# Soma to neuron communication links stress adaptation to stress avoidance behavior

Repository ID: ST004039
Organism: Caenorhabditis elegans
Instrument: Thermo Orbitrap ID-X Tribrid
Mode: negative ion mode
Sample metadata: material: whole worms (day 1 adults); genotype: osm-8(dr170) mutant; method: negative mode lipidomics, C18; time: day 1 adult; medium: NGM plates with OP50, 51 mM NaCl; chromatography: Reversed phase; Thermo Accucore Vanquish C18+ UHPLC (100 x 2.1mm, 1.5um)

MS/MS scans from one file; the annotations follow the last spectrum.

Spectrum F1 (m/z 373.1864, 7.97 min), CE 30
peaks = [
    (59.014, 100, "C2H3O2-"),
    (373.185, 24, "C18H29O8- (precursor)"),
    (97.065, 19, "C6H9O-"),
    (113.061, 16, "C6H9O2-")
]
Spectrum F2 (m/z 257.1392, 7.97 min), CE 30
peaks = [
    (257.141, 100, "C13H21O5- (precursor)"),
    (59.014, 31, "C2H3O2-"),
    (145.964, 27),
    (155.072, 27, "C8H11O3-"),
    (87.009, 27, "C3H3O3-"),
    (57.034, 26, "C3H5O-"),
    (173.046, 20, "C7H9O5- (C6H12 lost)")
]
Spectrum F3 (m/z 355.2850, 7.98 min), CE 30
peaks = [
    (355.285, 100, "C21H39O4- (precursor)"),
    (59.014, 56, "C2H3O2-"),
    (87.009, 47, "C3H3O3-"),
    (66.087, 36),
    (109.038, 34)
]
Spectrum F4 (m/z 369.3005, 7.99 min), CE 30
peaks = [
    (369.301, 100, "C22H41O4- (precursor)"),
    (59.014, 59, "C2H3O2-"),
    (242.929, 35),
    (89.024, 29, "C3H5O3-"),
    (131.844, 26)
]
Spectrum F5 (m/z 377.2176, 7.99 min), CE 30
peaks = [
    (59.014, 100, "C2H3O2-"),
    (163.965, 48),
    (101.024, 47, "C4H5O3-"),
    (87.009, 46, "C3H3O3-")
]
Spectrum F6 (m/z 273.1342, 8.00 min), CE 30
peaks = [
    (213.076, 100, "C10H13O5- (C3H8O lost)"),
    (273.134, 100, "C13H21O6- (precursor)"),
    (59.014, 92, "C2H3O2-"),
    (87.009, 42, "C3H3O3-"),
    (61.022, 20),
    (78.873, 19),
    (116.074, 19),
    (204.809, 18)
]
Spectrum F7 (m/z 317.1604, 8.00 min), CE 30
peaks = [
    (59.014, 100, "C2H3O2-"),
    (99.045, 68, "C5H7O2-"),
    (87.009, 38, "C3H3O3-"),
    (317.161, 38, "C15H25O7- (precursor)"),
    (57.034, 29, "C3H5O-"),
    (113.061, 27, "C6H9O2-")
]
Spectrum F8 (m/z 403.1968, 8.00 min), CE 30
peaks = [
    (59.014, 100, "C2H3O2-"),
    (87.009, 26, "C3H3O3-"),
    (113.061, 25, "C6H9O2-"),
    (97.066, 24, "C6H9O-"),
    (57.035, 23, "C3H5O-"),
    (218.125, 20),
    (329.174, 20),
    (107.930, 19),
    (234.985, 19)
]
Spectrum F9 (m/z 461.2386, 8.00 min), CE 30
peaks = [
    (59.014, 100, "C2H3O2-"),
    (113.061, 54, "C6H9O2-"),
    (147.053, 21),
    (235.035, 18)
]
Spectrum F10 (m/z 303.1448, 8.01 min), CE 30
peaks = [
    (59.014, 100, "C2H3O2-"),
    (87.009, 38, "C3H3O3-"),
    (99.044, 19, "C5H7O2-")
]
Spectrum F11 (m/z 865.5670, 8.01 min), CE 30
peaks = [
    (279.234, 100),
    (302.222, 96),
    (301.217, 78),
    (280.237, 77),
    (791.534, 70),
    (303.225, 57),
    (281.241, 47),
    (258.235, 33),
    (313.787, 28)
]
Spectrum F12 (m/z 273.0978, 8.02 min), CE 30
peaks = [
    (59.014, 100, "C2H3O2-"),
    (213.078, 98, "C10H13O5- (C2H4O2 lost)"),
    (273.098, 48, "C12H17O7- (precursor)"),
    (87.009, 37, "C3H3O3-"),
    (139.075, 22),
    (71.922, 17)
]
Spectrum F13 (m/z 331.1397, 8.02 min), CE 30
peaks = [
    (59.014, 100, "C2H3O2-"),
    (271.120, 14),
    (87.009, 10, "C3H3O3-"),
    (71.014, 9, "C3H3O2-"),
    (121.118, 8),
    (57.035, 8, "C3H5O-"),
    (311.242, 8),
    (244.256, 8)
]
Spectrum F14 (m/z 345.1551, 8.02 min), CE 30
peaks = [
    (59.014, 100, "C2H3O2-"),
    (345.155, 33, "C16H25O8- (precursor)"),
    (87.009, 29, "C3H3O3-"),
    (57.035, 23, "C3H5O-"),
    (113.061, 23, "C6H9O2-"),
    (189.921, 14)
]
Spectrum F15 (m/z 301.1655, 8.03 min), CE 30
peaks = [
    (59.014, 100, "C2H3O2-"),
    (301.167, 28, "C15H25O6- (precursor)"),
    (87.009, 25, "C3H3O3-"),
    (57.035, 22, "C3H5O-"),
    (121.030, 17, "C7H5O2-"),
    (254.745, 17),
    (257.009, 14),
    (263.740, 14),
    (158.920, 13)
]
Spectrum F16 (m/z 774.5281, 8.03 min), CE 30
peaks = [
    (253.217, 100, "C16H29O2-"),
    (239.201, 32, "C15H27O2-"),
    (700.491, 25, "C38H71NO8P- (C3H6O2 lost)"),
    (265.218, 16, "C17H29O2-"),
    (227.201, 7, "C14H27O2-"),
    (254.222, 7),
    (168.042, 6, "C4H11NO4P-"),
    (464.277, 5, "C22H43NO7P-"),
    (470.240, 4)
]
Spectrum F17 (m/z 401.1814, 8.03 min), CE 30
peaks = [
    (59.014, 100, "C2H3O2-"),
    (87.009, 23, "C3H3O3-"),
    (57.035, 21, "C3H5O-"),
    (307.764, 19)
]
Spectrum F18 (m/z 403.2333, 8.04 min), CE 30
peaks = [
    (59.014, 100, "C2H3O2-"),
    (87.009, 33, "C3H3O3-"),
    (57.035, 32, "C3H5O-"),
    (113.060, 25, "C6H9O2-"),
    (97.066, 22, "C6H9O-"),
    (126.160, 21)
]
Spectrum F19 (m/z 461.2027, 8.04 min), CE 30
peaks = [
    (59.014, 100, "C2H3O2-"),
    (113.061, 21, "C6H9O2-"),
    (87.009, 18, "C3H3O3-"),
    (97.066, 17, "C6H9O-"),
    (111.083, 15),
    (107.890, 15),
    (117.153, 14),
    (73.996, 13)
]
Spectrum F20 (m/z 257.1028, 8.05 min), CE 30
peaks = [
    (257.105, 100, "C12H17O6- (precursor)"),
    (87.009, 93, "C3H3O3-"),
    (57.034, 73, "C3H5O-"),
    (153.093, 68, "C9H13O2-"),
    (197.082, 64, "C10H13O4- (C2H4O2 lost)"),
    (155.071, 45, "C8H11O3-"),
    (65.027, 40),
    (97.066, 39, "C6H9O-"),
    (99.045, 36, "C5H7O2-"),
    (100.955, 34)
]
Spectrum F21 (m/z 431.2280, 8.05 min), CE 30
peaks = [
    (59.014, 100, "C2H3O2-"),
    (87.009, 46, "C3H3O3-"),
    (143.072, 29, "C7H11O3-"),
    (57.035, 29, "C3H5O-"),
    (139.077, 25),
    (56.896, 24),
    (63.002, 23),
    (106.090, 20)
]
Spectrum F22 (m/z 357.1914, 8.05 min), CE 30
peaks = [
    (59.014, 100, "C2H3O2-"),
    (87.009, 79, "C3H3O3-"),
    (143.071, 49, "C7H11O3-"),
    (97.067, 42, "C6H9O-"),
    (128.960, 36),
    (57.034, 35, "C3H5O-"),
    (79.022, 32),
    (74.017, 30)
]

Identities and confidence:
F1 (373.1864): The ion is C18H29O8-.
F2 (257.1392): The ion is C13H21O5-.
F3 (355.2850): The ion is C21H39O4-.
F4 (369.3005): The ion is C22H41O4-.
F5 (377.2176): The ion is C18H33O8-.
F6 (273.1342): The ion is C13H21O6-.
F7 (317.1604): The ion is C15H25O7-.
F8 (403.1968): The ion is C19H31O9-.
F9 (461.2386): The ion is C22H37O10-.
F10 (303.1448): The ion is C14H23O7-.
F11 (865.5670): No annotation.
F12 (273.0978): The ion is C12H17O7-.
F13 (331.1397): The ion is C15H23O8-.
F14 (345.1551): The ion is C16H25O8-.
F15 (301.1655): The ion is C15H25O6-.
F16 (774.5281): Level 3: PC 15:1_16:1 | C39H74NO8P | [M+CH3COO]-. Double-bond positions are not determined.
F17 (401.1814): The ion is C19H29O9-.
F18 (403.2333): The ion is C20H35O8-.
F19 (461.2027): The ion is C21H33O11-.
F20 (257.1028): The ion is C12H17O6-.
F21 (431.2280): The ion is C21H35O9-.
F22 (357.1914): The ion is C18H29O7-.
